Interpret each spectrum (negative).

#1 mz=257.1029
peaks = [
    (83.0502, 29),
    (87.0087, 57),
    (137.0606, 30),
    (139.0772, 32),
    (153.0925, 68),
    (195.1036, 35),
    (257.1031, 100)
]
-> The ion is C12H17O6-. (p = 0.92). Observed at 671 s. Collision energy 30.
Candidates for C12H18O6 [M-H]-, with the chance of each: 8-methoxy-3,6,6-trimethyl-2,7,8-trioxooctanoic acid, COC(=O)C(=O)C(C)(C)CCC(C)C(=O)C(=O)O, p=0.08; CC1CC2OC2CC1CC(O)(CC(=O)O)C(=O)O, p=0.04; other, p=0.88
Annotated peaks: 83.0502 C5H7O-; 87.0087 C3H3O3-; 137.0606 C8H9O2-; 139.0772 C8H11O2-; 153.0925 C9H13O2-; 195.1036 C11H15O3- (loss of CH2O3); 257.1031 precursor

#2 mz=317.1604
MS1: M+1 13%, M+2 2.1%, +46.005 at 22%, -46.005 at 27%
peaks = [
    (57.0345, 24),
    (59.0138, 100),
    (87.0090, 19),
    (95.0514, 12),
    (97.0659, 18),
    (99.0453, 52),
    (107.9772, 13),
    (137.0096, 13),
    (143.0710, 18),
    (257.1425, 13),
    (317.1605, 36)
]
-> The ion is C15H25O7-. (p = 0.92). Observed at 671 s. Collision energy 30.
Annotated peaks: 57.0345 C3H5O-; 59.0138 C2H3O2-; 87.0090 C3H3O3-; 97.0659 C6H9O-; 99.0453 C5H7O2-; 137.0096 C3H5O6-; 143.0710 C7H11O3-; 317.1605 precursor

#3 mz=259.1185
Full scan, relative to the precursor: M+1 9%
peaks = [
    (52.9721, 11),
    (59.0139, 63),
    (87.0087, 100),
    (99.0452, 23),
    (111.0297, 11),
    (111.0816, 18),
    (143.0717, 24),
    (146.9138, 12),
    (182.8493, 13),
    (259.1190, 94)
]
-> The ion is C12H19O6-. (p = 1.00). Observed at 671 s. Collision energy 30.
Annotated peaks: 59.0139 C2H3O2-; 87.0087 C3H3O3-; 99.0452 C5H7O2-; 111.0297 C2H7O5-; 111.0816 C7H11O-; 143.0717 C7H11O3-; 259.1190 precursor

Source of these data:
Source: Caenorhabditis elegans
Mass spectrometer: Thermo Orbitrap ID-X Tribrid
Sample metadata: medium: NGM plates with OP50, 51 mM NaCl; time: day 1 adult; genotype: wild type; method: negative mode lipidomics, C18; material: whole worms (day 1 adults); sample source: C.Elegans tissue
Title: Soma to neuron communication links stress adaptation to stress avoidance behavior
